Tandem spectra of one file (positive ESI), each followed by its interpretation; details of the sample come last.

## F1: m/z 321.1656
321.1656 -> 999 C13H25N2O7+ precursor
193.0974 -> 794 C10H13N2O2+ (C3H12O5 lost)
134.0601 -> 702 C8H8NO+ (C5H17NO6 lost)
194.0811 -> 680 C10H12NO3+ (C3H13NO4 lost)
235.1079 -> 674 C12H15N2O3+ (CH10O4 lost)
271.1293 -> 449 C12H19N2O5+ (CH6O2 lost)
152.0706 -> 439 C8H10NO2+ (C5H15NO5 lost)
289.1398 -> 420 C12H21N2O6+ (CH4O lost)
253.1174 -> 396
303.1564 -> 296 C13H23N2O6+ (H2O lost)
135.0439 -> 274 C8H7O2+ (C5H18N2O5 lost)
176.0707 -> 267 C10H10NO2+ (C3H15NO5 lost)
126.0556 -> 265 C6H8NO2+ (C7H17NO5 lost)
212.0921 -> 240 C10H14NO4+ (C3H11NO3 lost)
128.0708 -> 234 C6H10NO2+ (C7H15NO5 lost)
138.0550 -> 230 C7H8NO2+ (C6H17NO5 lost)
168.0652 -> 229 C8H10NO3+ (C5H15NO4 lost)
110.0601 -> 228 C6H8NO+
82.0658 -> 225 C5H8N+
125.0709 -> 222 C6H9N2O+ (C7H16O6 lost)
84.0448 -> 216 C4H6NO+
60.0450 -> 199 C2H6NO+
86.0606 -> 198 C4H8NO+
177.0659 -> 192
161.0713 -> 184 C9H9N2O+ (C4H16O6 lost)
88.0760 -> 174 C4H10NO+
162.0550 -> 165 C9H8NO2+ (C4H17NO5 lost)
74.0605 -> 163 C3H8NO+
Assignment: Likely formula C13H24N2O7 ([M+H]+, ion C13H25N2O7+). Retention time: 48 s.

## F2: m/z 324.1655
130.0865 -> 999 C6H12NO2+ (C7H14O6 lost)
292.1389 -> 668 C12H22NO7+ (CH4O lost)
74.0607 -> 434 C3H8NO+
306.1544 -> 328 C13H24NO7+ (H2O lost)
87.0446 -> 321 C4H7O2+
116.0709 -> 293 C5H10NO2+
274.1285 -> 246 C12H20NO6+ (CH6O2 lost)
98.0605 -> 245 C5H8NO+
58.0658 -> 206 C3H8N+
88.0763 -> 204 C4H10NO+
146.0813 -> 171 C6H12NO3+ (C7H14O5 lost)
139.0392 -> 135 C7H7O3+ (C6H19NO5 lost)
95.0495 -> 121 C6H7O+
112.0759 -> 118 C6H10NO+
94.0655 -> 115 C6H8N+
190.1080 -> 110 C8H16NO4+ (C5H10O4 lost)
127.0396 -> 108 C6H7O3+ (C7H19NO5 lost)
256.1177 -> 107 C12H18NO5+ (CH8O3 lost)
160.0970 -> 106 C7H14NO3+ (C6H12O5 lost)
85.0290 -> 102 C4H5O2+
72.0450 -> 101 C3H6NO+
144.1023 -> 98 C7H14NO2+ (C6H12O6 lost)
73.0654 -> 97 C4H9O+
131.0705 -> 95 C6H11O3+ (C7H15NO5 lost)
288.1439 -> 92 C13H22NO6+ (2 H2O lost)
113.0598 -> 90 C6H9O2+
115.0393 -> 88 C5H7O3+
224.0918 -> 86 C11H14NO4+ (C2H12O4 lost)
Assignment: Likely formula C13H25NO8 ([M+H]+, ion C13H26NO8+). Likely class: Organooxygen compounds. Retention time: 39 s.

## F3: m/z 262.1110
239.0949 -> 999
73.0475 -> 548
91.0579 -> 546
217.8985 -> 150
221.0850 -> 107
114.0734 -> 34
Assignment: Unknown. Retention time: 11 s.

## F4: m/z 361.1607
361.1602 -> 999 C15H25N2O8+ precursor
269.1132 -> 408 C12H17N2O5+ (C3H8O3 lost)
328.1264 -> 148 C14H20N2O7+•
296.1004 -> 100 C13H16N2O6+•
268.1053 -> 84 C12H16N2O5+•
346.1371 -> 79 C14H22N2O8+•
244.1053 -> 69 C10H16N2O5+•
184.0843 -> 60 C8H12N2O3+•
315.1192 -> 37 C13H19N2O7+ (C2H6O lost)
331.1515 -> 32 C14H23N2O7+ (CH2O lost)
297.1080 -> 32 C13H17N2O6+ (C2H8O2 lost)
237.0866 -> 27
287.1239 -> 27 C12H19N2O6+ (C3H6O2 lost)
293.1137 -> 27 C14H17N2O5+ (CH8O3 lost)
152.0707 -> 25 C8H10NO2+
213.0873 -> 25 C9H13N2O4+ (C6H12O4 lost)
286.1164 -> 25
255.0983 -> 24 C11H15N2O5+ (C4H10O3 lost)
316.1277 -> 24
185.0918 -> 22 C8H13N2O3+ (C7H12O5 lost)
245.0894 -> 18
256.1055 -> 18
233.0916 -> 17 C12H13N2O3+ (C3H12O5 lost)
251.1022 -> 16
257.1133 -> 14
221.0922 -> 13
102.0551 -> 12
114.0552 -> 12
Assignment: Likely formula C15H24N2O8 ([M+H]+, ion C15H25N2O8+). Likely class: Carboxylic acids and derivatives. Retention time: 39 s.

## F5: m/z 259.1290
70.0658 -> 999 C4H8N+ (C7H11NO5 lost)
102.0554 -> 213 C4H8NO2+ (C7H11NO3 lost)
130.0862 -> 205 C6H12NO2+ (C5H7NO3 lost)
74.0969 -> 160 C4H12N+ (C7H7NO5 lost)
114.0552 -> 157 C5H8NO2+ (C6H11NO3 lost)
86.0606 -> 157 C4H8NO+ (C7H11NO4 lost)
199.1081 -> 118 C9H15N2O3+ (C2H4O2 lost)
84.0451 -> 100 C4H6NO+ (C7H13NO4 lost)
110.0600 -> 98 C6H8NO+ (C5H11NO4 lost)
128.0714 -> 98 C6H10NO2+ (C5H9NO3 lost)
182.0805 -> 96 C9H12NO3+ (C2H7NO2 lost)
138.0548 -> 79 C7H8NO2+ (C4H11NO3 lost)
83.0498 -> 70 C5H7O+ (C6H12N2O4 lost)
185.0935 -> 68
241.1162 -> 59
140.0697 -> 54
200.0909 -> 53
210.0762 -> 52 C10H12NO4+ (CH7NO lost)
98.0604 -> 50 C5H8NO+ (C6H11NO4 lost)
69.0340 -> 50 C4H5O+ (C7H14N2O4 lost)
79.8820 -> 49
112.0756 -> 47 C6H10NO+ (C5H9NO4 lost)
147.0439 -> 44 C9H7O2+ (C2H12N2O3 lost)
152.0702 -> 43 C8H10NO2+ (C3H9NO3 lost)
126.0557 -> 42 C6H8NO2+ (C5H11NO3 lost)
159.0668 -> 42
172.0976 -> 42 C8H14NO3+ (C3H5NO2 lost)
51.8967 -> 37
Assignment: Likely formula C11H18N2O5 ([M+H]+, ion C11H19N2O5+). Likely class: Carboxylic acids and derivatives. Retention time: 58 s.

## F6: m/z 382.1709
138.0550 -> 999 C7H8NO2+
144.0656 -> 584 C6H10NO3+
126.0551 -> 560 C6H8NO2+
186.0761 -> 426 C8H12NO4+ (C7H16O6 lost)
204.0867 -> 308 C8H14NO5+ (C7H14O5 lost)
168.0655 -> 304 C8H10NO3+
60.0450 -> 147 C2H6NO+
84.0449 -> 140 C4H6NO+
98.0605 -> 129 C5H8NO+
96.0448 -> 111 C5H6NO+
97.0288 -> 58 C5H5O2+
110.0604 -> 58 C6H8NO+
127.0394 -> 52 C6H7O3+
74.0971 -> 43 C4H12N+
190.1072 -> 42 C8H16NO4+ (C7H12O6 lost)
100.0759 -> 42 C5H10NO+
111.0442 -> 38
85.0286 -> 32
290.1222 -> 32
108.0446 -> 31
83.0495 -> 31
129.0544 -> 30
140.0704 -> 30
109.0285 -> 30
210.0751 -> 20
81.0336 -> 20
228.0861 -> 19
254.1013 -> 19
Assignment: Likely formula C15H27NO10 ([M+H]+, ion C15H28NO10+). Likely class: Organooxygen compounds. Retention time: 57 s.

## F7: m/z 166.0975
166.0976 -> 999 C8H12N3O+ precursor
125.0712 -> 633 C6H9N2O+ (C2H3N lost)
138.0552 -> 42
81.0175 -> 30
125.0484 -> 27
Assignment: The ion is C8H12N3O+. Retention time: 6 s.

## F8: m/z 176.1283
84.0449 -> 999 C4H6NO+ (C4H12O2 lost)
117.0548 -> 993 C5H9O3+ (C3H9N lost)
176.1282 -> 763 C8H18NO3+ precursor
116.0709 -> 635 C5H10NO2+ (C3H8O lost)
102.0553 -> 273 C4H8NO2+ (C4H10O lost)
144.0656 -> 250
144.1019 -> 225 C7H14NO2+ (CH4O lost)
85.0289 -> 213 C4H5O2+ (C4H13NO lost)
74.0607 -> 165 C3H8NO+ (C5H10O2 lost)
56.0502 -> 117 C3H6N+ (C5H12O3 lost)
118.0865 -> 93 C5H12NO2+ (C3H6O lost)
98.0605 -> 78 C5H8NO+ (C3H10O2 lost)
60.0815 -> 74 C3H10N+ (C5H8O3 lost)
82.0657 -> 70 C5H8N+ (C3H10O3 lost)
158.0814 -> 61
88.0762 -> 58 C4H10NO+ (C4H8O2 lost)
102.0917 -> 54 C5H12NO+ (C3H6O2 lost)
159.0654 -> 52
126.0914 -> 37
99.0445 -> 36
70.0656 -> 36
100.0760 -> 33
60.0450 -> 30
86.0604 -> 29
58.0658 -> 28
71.0496 -> 27
84.0814 -> 26
127.0395 -> 19
Assignment: The ion is C8H18NO3+. Retention time: 38 s.
Possible structures for C8H18NO3 [M]+ (probability): [(2R)-2-hydroxy-4-methoxy-4-oxobutyl]-trimethylazanium, COC(=O)CC(O)C[N+](C)(C)C, p=0.47; not listed, p=0.53

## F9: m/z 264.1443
58.0659 -> 999 C3H8N+
111.0443 -> 952 C6H7O2+ (C5H15NO4 lost)
232.1175 -> 890 C10H18NO5+ (CH4O lost)
104.0709 -> 771 C4H10NO2+ (C7H12O4 lost)
85.0290 -> 736 C4H5O2+ (C7H17NO4 lost)
129.0547 -> 709 C6H9O3+ (C5H13NO3 lost)
84.0447 -> 708 C4H6NO+ (C7H16O5 lost)
83.0496 -> 688 C5H7O+ (C6H15NO5 lost)
126.0548 -> 688 C6H8NO2+ (C5H14O4 lost)
128.0709 -> 568 C6H10NO2+ (C5H12O4 lost)
214.1077 -> 458 C10H16NO4+ (CH6O2 lost)
86.0606 -> 436 C4H8NO+ (C7H14O5 lost)
219.2623 -> 427
110.0604 -> 424 C6H8NO+ (C5H14O5 lost)
74.0608 -> 375 C3H8NO+ (C8H14O5 lost)
97.0286 -> 310 C5H5O2+ (C6H17NO4 lost)
69.0341 -> 296 C4H5O+ (C7H17NO5 lost)
196.0973 -> 295 C10H14NO3+ (CH8O3 lost)
72.0450 -> 270 C3H6NO+ (C8H16O5 lost)
246.1118 -> 239
96.0448 -> 229 C5H6NO+ (C6H16O5 lost)
87.0448 -> 217 C4H7O2+ (C7H15NO4 lost)
115.0389 -> 212 C5H7O3+ (C6H15NO3 lost)
71.0501 -> 204 C4H7O+ (C7H15NO5 lost)
182.0817 -> 197 C9H12NO3+ (C2H10O3 lost)
82.0658 -> 191 C5H8N+ (C6H14O6 lost)
116.0713 -> 187 C5H10NO2+ (C6H12O4 lost)
99.0445 -> 180 C5H7O2+ (C6H15NO4 lost)
Assignment: Likely formula C11H21NO6 ([M+H]+, ion C11H22NO6+). Likely class: Organooxygen compounds. Retention time: 55 s.

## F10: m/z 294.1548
262.1284 -> 999 C11H20NO6+ (CH4O lost)
134.0603 -> 660 C8H8NO+ (C4H16O6 lost)
244.1175 -> 566 C11H18NO5+ (CH6O2 lost)
212.0917 -> 275 C10H14NO4+ (C2H10O3 lost)
152.0706 -> 256 C8H10NO2+ (C4H14O5 lost)
124.0760 -> 234 C7H10NO+ (C5H14O6 lost)
169.0496 -> 233
226.1073 -> 225 C11H16NO4+ (CH8O3 lost)
74.0606 -> 205 C3H8NO+
166.0859 -> 203 C9H12NO2+ (C3H12O5 lost)
126.0552 -> 192 C6H8NO2+ (C6H16O5 lost)
82.0656 -> 192 C5H8N+
160.0967 -> 191 C7H14NO3+ (C5H10O4 lost)
85.0290 -> 190 C4H5O2+
104.0712 -> 179 C4H10NO2+ (C8H14O5 lost)
139.0391 -> 178 C7H7O3+ (C5H17NO4 lost)
194.0811 -> 176 C10H12NO3+ (C2H12O4 lost)
168.0654 -> 175
98.0604 -> 165 C5H8NO+ (C7H16O6 lost)
74.0971 -> 163 C4H12N+
60.0451 -> 161 C2H6NO+
70.0658 -> 161 C4H8N+
128.0709 -> 161 C6H10NO2+ (C6H14O5 lost)
140.0705 -> 161 C7H10NO2+ (C5H14O5 lost)
148.0755 -> 160 C9H10NO+ (C3H14O6 lost)
184.0965 -> 146 C9H14NO3+ (C3H10O4 lost)
142.0865 -> 145 C7H12NO2+ (C5H12O5 lost)
58.0657 -> 143 C3H8N+
Assignment: Likely formula C12H23NO7 ([M+H]+, ion C12H24NO7+). Likely class: Organooxygen compounds. Retention time: 50 s.

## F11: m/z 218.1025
138.0550 -> 999 C7H8NO2+ (C2H8O3 lost)
84.0450 -> 908 C4H6NO+ (C5H10O4 lost)
126.0551 -> 815 C6H8NO2+ (C3H8O3 lost)
98.0605 -> 331 C5H8NO+ (C4H8O4 lost)
194.9416 -> 322
140.0709 -> 309 C7H10NO2+ (C2H6O3 lost)
144.0657 -> 303 C6H10NO3+ (C3H6O2 lost)
212.9513 -> 288
158.0816 -> 279 C7H12NO3+ (C2H4O2 lost)
166.9459 -> 235
111.0445 -> 225 C6H7O2+ (C3H9NO3 lost)
96.0449 -> 221 C5H6NO+ (C4H10O4 lost)
85.0653 -> 211 C5H9O+ (C4H7NO4 lost)
85.0289 -> 210 C4H5O2+ (C5H11NO3 lost)
182.0811 -> 200 C9H12NO3+ (2 H2O lost)
83.0496 -> 191 C5H7O+ (C4H9NO4 lost)
168.0654 -> 160 C8H10NO3+ (CH6O2 lost)
127.0752 -> 152 C7H11O2+ (C2H5NO3 lost)
128.0710 -> 152 C6H10NO2+ (C3H6O3 lost)
69.0341 -> 140 C4H5O+ (C5H11NO4 lost)
97.0291 -> 133 C5H5O2+ (C4H11NO3 lost)
75.0447 -> 124 C3H7O2+ (C6H9NO3 lost)
200.0919 -> 118 C9H14NO4+ (H2O lost)
184.9561 -> 116
86.0606 -> 111 C4H8NO+ (C5H8O4 lost)
72.0451 -> 111 C3H6NO+ (C6H10O4 lost)
108.0447 -> 108 C6H6NO+ (C3H10O4 lost)
67.0550 -> 107 C5H7+ (C4H9NO5 lost)
Assignment: The ion is C9H16NO5+. May be an in-source fragment. Retention time: 56 s.

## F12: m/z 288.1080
121.0286 -> 999 C7H5O2+ (C5H13NO5 lost)
126.0551 -> 262 C6H8NO2+ (C6H10O5 lost)
181.0507 -> 261 C9H9O4+ (C3H9NO3 lost)
168.0657 -> 165 C8H10NO3+ (C4H8O4 lost)
60.0450 -> 159 C2H6NO+
151.0390 -> 129 C8H7O3+ (C4H11NO4 lost)
150.0551 -> 124 C8H8NO2+ (C4H10O5 lost)
193.0490 -> 113 C10H9O4+ (C2H9NO3 lost)
178.0504 -> 112 C9H8NO3+ (C3H10O4 lost)
84.0448 -> 108 C4H6NO+
138.0552 -> 108 C7H8NO2+ (C5H10O5 lost)
96.0447 -> 104 C5H6NO+ (C7H12O6 lost)
136.0396 -> 100 C7H6NO2+ (C5H12O5 lost)
110.0599 -> 97 C6H8NO+ (C6H10O6 lost)
95.0492 -> 95 C6H7O+ (C6H11NO6 lost)
197.0441 -> 95 C9H9O5+ (C3H9NO2 lost)
165.0545 -> 94 C9H9O3+ (C3H9NO4 lost)
122.0598 -> 90 C7H8NO+ (C5H10O6 lost)
142.0866 -> 88
123.0440 -> 86 C7H7O2+ (C5H11NO5 lost)
192.0652 -> 85 C10H10NO3+ (C2H8O4 lost)
210.0753 -> 82
120.0445 -> 82 C7H6NO+ (C5H12O6 lost)
85.0290 -> 77 C4H5O2+
82.0658 -> 76 C5H8N+
130.0862 -> 76
152.0706 -> 75 C8H10NO2+ (C4H8O5 lost)
83.0495 -> 74
Assignment: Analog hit: N-acetylneuraminate | CC(O)=NC1C(O)CC(O)(C(=O)O)OC1C(O)C(O)CO | [M+H-2H2O]+ | delta +14.0157 | +CH2. That gives C12H18NO7+. Reads as one more CH2 (methylated form or homolog). The scaffold is a hypothesis. Retention time: 55 s.

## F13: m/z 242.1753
242.1752 -> 999 C13H24NO3+ precursor
224.1645 -> 348 C13H22NO2+ (H2O lost)
96.0812 -> 62 C6H10N+ (C7H14O3 lost)
150.0915 -> 60
136.0759 -> 59
210.1121 -> 40
192.1384 -> 38 C12H18NO+ (CH6O2 lost)
168.1021 -> 31 C9H14NO2+ (C4H10O lost)
178.0861 -> 30
182.1179 -> 28 C10H16NO2+ (C3H8O lost)
70.0656 -> 23 C4H8N+ (C9H16O3 lost)
210.1495 -> 20 C12H20NO2+ (CH4O lost)
108.0807 -> 20 C7H10N+ (C6H14O3 lost)
164.1073 -> 17 C10H14NO+ (C3H10O2 lost)
224.1267 -> 15
81.0705 -> 14
196.1333 -> 13
80.9483 -> 13
224.1900 -> 12
168.1382 -> 10
110.0603 -> 10
122.0965 -> 10
174.1283 -> 8
94.0662 -> 8
84.0813 -> 8
224.2019 -> 8
124.0762 -> 7
82.0655 -> 7
Assignment: Likely formula C13H23NO3 ([M+H]+, ion C13H24NO3+). Retention time: 40 s.

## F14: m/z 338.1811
306.1548 -> 999 C13H24NO7+ (CH4O lost)
130.0864 -> 884 C6H12NO2+
58.0658 -> 794 C3H8N+
160.0969 -> 649 C7H14NO3+ (C7H14O5 lost)
144.1019 -> 542 C7H14NO2+ (C7H14O6 lost)
88.0762 -> 526 C4H10NO+
74.0607 -> 514 C3H8NO+
87.0446 -> 386 C4H7O2+
98.0604 -> 368 C5H8NO+
288.1442 -> 293 C13H22NO6+ (CH6O2 lost)
320.1713 -> 282 C14H26NO7+ (H2O lost)
118.0865 -> 256 C5H12NO2+
174.1127 -> 238 C8H16NO3+ (C6H12O5 lost)
204.1225 -> 207 C9H18NO4+ (C5H10O4 lost)
112.0760 -> 191 C6H10NO+
116.0710 -> 157 C5H10NO2+
84.0449 -> 155 C4H6NO+
85.0290 -> 154 C4H5O2+
70.0657 -> 150 C4H8N+
142.0862 -> 138 C7H12NO2+ (C7H16O6 lost)
274.1284 -> 133 C12H20NO6+ (C2H8O2 lost)
102.0553 -> 132 C4H8NO2+
126.0917 -> 110 C7H12NO+
100.0760 -> 109 C5H10NO+
101.0600 -> 105 C5H9O2+
158.0815 -> 104 C7H12NO3+ (C7H16O5 lost)
95.0496 -> 104 C6H7O+
172.0972 -> 103 C8H14NO3+ (C6H14O5 lost)
Assignment: Likely formula C14H27NO8 ([M+H]+, ion C14H28NO8+). Retention time: 39 s.

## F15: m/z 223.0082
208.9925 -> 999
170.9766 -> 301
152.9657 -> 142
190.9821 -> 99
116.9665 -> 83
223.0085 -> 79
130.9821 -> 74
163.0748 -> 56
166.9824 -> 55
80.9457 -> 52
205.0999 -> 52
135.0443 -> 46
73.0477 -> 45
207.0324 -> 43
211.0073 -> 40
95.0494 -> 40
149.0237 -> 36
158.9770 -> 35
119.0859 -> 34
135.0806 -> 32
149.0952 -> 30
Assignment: Not annotated. Retention time: 53 s.

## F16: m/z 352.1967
74.0607 -> 999 C3H8NO+
160.0969 -> 845 C7H14NO3+ (C8H16O5 lost)
118.0864 -> 714 C5H12NO2+
174.1128 -> 628 C8H16NO3+ (C7H14O5 lost)
98.0606 -> 500 C5H8NO+
88.0763 -> 390 C4H10NO+
74.0970 -> 291 C4H12N+
102.0556 -> 275 C4H8NO2+
58.0659 -> 265 C3H8N+
218.1244 -> 242
112.0759 -> 239 C6H10NO+
100.0760 -> 215 C5H10NO+
144.1020 -> 191 C7H14NO2+
320.1696 -> 188
142.0862 -> 172 C7H12NO2+
86.0606 -> 172 C4H8NO+
132.1019 -> 167 C6H14NO2+
84.0812 -> 148 C5H10N+
111.0441 -> 145 C6H7O2+
85.0290 -> 138 C4H5O2+
99.0443 -> 129 C5H7O2+
87.0446 -> 116 C4H7O2+
130.0862 -> 106 C6H12NO2+
170.0808 -> 105 C8H12NO3+ (C7H18O5 lost)
59.0498 -> 103 C3H7O+
70.0659 -> 103 C4H8N+
110.0602 -> 99 C6H8NO+
126.0553 -> 89 C6H8NO2+
Assignment: Likely formula C15H29NO8 ([M+H]+, ion C15H30NO8+). Likely class: Organooxygen compounds. Retention time: 58 s.

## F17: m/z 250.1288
126.0551 -> 999 C6H8NO2+ (C4H12O4 lost)
138.0551 -> 803 C7H8NO2+ (C3H12O4 lost)
84.0449 -> 536 C4H6NO+ (C6H14O5 lost)
144.0655 -> 441 C6H10NO3+ (C4H10O3 lost)
111.0445 -> 341 C6H7O2+ (C4H13NO4 lost)
98.0606 -> 326 C5H8NO+ (C5H12O5 lost)
128.0710 -> 315 C6H10NO2+ (C4H10O4 lost)
140.0708 -> 294 C7H10NO2+ (C3H10O4 lost)
96.0449 -> 261 C5H6NO+ (C5H14O5 lost)
160.0966 -> 232 C7H14NO3+ (C3H6O3 lost)
158.0814 -> 230 C7H12NO3+ (C3H8O3 lost)
168.0658 -> 213 C8H10NO3+ (C2H10O3 lost)
86.0609 -> 183 C4H8NO+ (C6H12O5 lost)
85.0285 -> 174 C4H5O2+ (C6H15NO4 lost)
60.0453 -> 167 C2H6NO+ (C8H14O5 lost)
129.0548 -> 164 C6H9O3+ (C4H11NO3 lost)
186.0762 -> 158 C8H12NO4+ (C2H8O2 lost)
90.0557 -> 157 C3H8NO2+ (C7H12O4 lost)
222.7770 -> 153
114.0553 -> 151 C5H8NO2+ (C5H12O4 lost)
97.0286 -> 141 C5H5O2+ (C5H15NO4 lost)
182.0820 -> 140 C9H12NO3+ (CH8O3 lost)
83.0498 -> 133 C5H7O+ (C5H13NO5 lost)
87.0448 -> 124 C4H7O2+ (C6H13NO4 lost)
204.1397 -> 118
108.0449 -> 114 C6H6NO+ (C4H14O5 lost)
218.1022 -> 113 C9H16NO5+ (CH4O lost)
114.0914 -> 112 C6H12NO+ (C4H8O5 lost)
Assignment: Likely formula C10H19NO6 ([M+H]+, ion C10H20NO6+). Likely class: Organooxygen compounds. Retention time: 52 s.

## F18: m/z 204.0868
138.0551 -> 999 C7H8NO2+ (CH6O3 lost)
126.0552 -> 842 C6H8NO2+ (C2H6O3 lost)
84.0450 -> 602 C4H6NO+ (C4H8O4 lost)
144.0656 -> 500 C6H10NO3+ (C2H4O2 lost)
98.0605 -> 209 C5H8NO+ (C3H6O4 lost)
96.0449 -> 176 C5H6NO+ (C3H8O4 lost)
168.0653 -> 143 C8H10NO3+ (2 H2O lost)
60.0450 -> 124 C2H6NO+ (C6H8O4 lost)
97.0289 -> 109 C5H5O2+ (C3H9NO3 lost)
186.0761 -> 89 C8H12NO4+ (H2O lost)
111.0441 -> 78 C6H7O2+ (C2H7NO3 lost)
204.0830 -> 74
127.0396 -> 70 C6H7O3+ (C2H7NO2 lost)
83.0496 -> 69 C5H7O+ (C3H7NO4 lost)
72.0449 -> 65 C3H6NO+ (C5H8O4 lost)
70.0656 -> 62 C4H8N+ (C4H6O5 lost)
69.0340 -> 59 C4H5O+ (C4H9NO4 lost)
86.0605 -> 57 C4H8NO+ (C4H6O4 lost)
109.0285 -> 47 C6H5O2+ (C2H9NO3 lost)
97.0650 -> 45 C6H9O+ (C2H5NO4 lost)
128.0705 -> 45 C6H10NO2+ (C2H4O3 lost)
81.0337 -> 41 C5H5O+ (C3H9NO4 lost)
61.0291 -> 41 C2H5O2+ (C6H9NO3 lost)
172.0972 -> 40
55.0549 -> 39
99.0445 -> 39
72.0814 -> 37
140.0708 -> 35
Assignment: The ion is C8H14NO5+. Likely class: Organooxygen compounds. Retention time: 57 s.

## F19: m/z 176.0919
84.0449 -> 999 C4H6NO+ (C3H8O3 lost)
116.0709 -> 644 C5H10NO2+ (C2H4O2 lost)
144.0657 -> 262 C6H10NO3+ (CH4O lost)
102.0554 -> 260 C4H8NO2+ (C3H6O2 lost)
144.1019 -> 193
56.0502 -> 107 C3H6N+ (C4H8O4 lost)
74.0607 -> 96
98.0605 -> 92 C5H8NO+ (C2H6O3 lost)
118.0864 -> 71
159.0655 -> 70 C7H11O4+ (NH3 lost)
176.0935 -> 70 C7H14NO4+ precursor
82.0657 -> 65
88.0763 -> 59
130.0861 -> 43 C6H12NO2+ (CH2O2 lost)
158.0808 -> 41 C7H12NO3+ (H2O lost)
126.0911 -> 30
70.0656 -> 30 C4H8N+ (C3H6O4 lost)
100.0759 -> 30
60.0450 -> 29
99.0446 -> 29 C5H7O2+ (C2H7NO2 lost)
88.0397 -> 28
117.0546 -> 27 C5H9O3+ (C2H5NO lost)
84.0814 -> 24
86.0605 -> 22
85.0287 -> 21 C4H5O2+ (C3H9NO2 lost)
102.0920 -> 19
131.0703 -> 18 C6H11O3+ (CH3NO lost)
127.0391 -> 17 C6H7O3+ (CH7NO lost)
Assignment: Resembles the [M+H]+ spectrum of Glutamic acid gamma methyl ester (COC(=O)CCC(N)C(=O)O, m/z 162.0761); the precursor differs by +CH2. Formula C7H13NO4, [M+H]+. Probably one more CH2 (methylated form or homolog); the site is not known. The link is tentative. Retention time: 46 s.

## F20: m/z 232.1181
84.0449 -> 999 C4H6NO+ (C6H12O4 lost)
111.0444 -> 803 C6H7O2+ (C4H11NO3 lost)
126.0552 -> 706 C6H8NO2+ (C4H10O3 lost)
83.0497 -> 604 C5H7O+ (C5H11NO4 lost)
85.0290 -> 555 C4H5O2+ (C6H13NO3 lost)
129.0548 -> 410 C6H9O3+ (C4H9NO2 lost)
104.0711 -> 330 C4H10NO2+ (C6H8O3 lost)
98.0607 -> 266 C5H8NO+ (C5H10O4 lost)
86.0606 -> 266 C4H8NO+ (C6H10O4 lost)
128.0710 -> 251 C6H10NO2+ (C4H8O3 lost)
154.0499 -> 230 C7H8NO3+ (C3H10O2 lost)
146.0811 -> 227 C6H12NO3+ (C4H6O2 lost)
99.0081 -> 226 C4H3O3+ (C6H15NO2 lost)
140.0704 -> 223 C7H10NO2+ (C3H8O3 lost)
72.0450 -> 193 C3H6NO+ (C7H12O4 lost)
130.0862 -> 191 C6H12NO2+ (C4H6O3 lost)
214.1059 -> 184
87.0445 -> 182 C4H7O2+ (C6H11NO3 lost)
60.0450 -> 177 C2H6NO+ (C8H12O4 lost)
110.0603 -> 163 C6H8NO+ (C4H10O4 lost)
155.0705 -> 153 C8H11O3+ (C2H7NO2 lost)
69.0342 -> 150 C4H5O+ (C6H13NO4 lost)
97.0288 -> 149 C5H5O2+ (C5H13NO3 lost)
131.0902 -> 145
95.0497 -> 136 C6H7O+ (C4H11NO4 lost)
172.0968 -> 134 C8H14NO3+ (C2H4O2 lost)
96.0451 -> 129 C5H6NO+ (C5H12O4 lost)
125.0597 -> 118 C7H9O2+ (C3H9NO3 lost)
Assignment: The ion is C10H18NO5+. Retention time: 55 s.

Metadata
Source given for the study: environmental samples
Mass spectrometer: Q Exactive HF
Preparation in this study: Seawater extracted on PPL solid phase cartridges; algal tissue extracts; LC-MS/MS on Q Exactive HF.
This injection: setting: kelp forest site 1; extract: PPL solid phase extraction; material: seawater dissolved organic matter; water position: Mid_water
Dataset: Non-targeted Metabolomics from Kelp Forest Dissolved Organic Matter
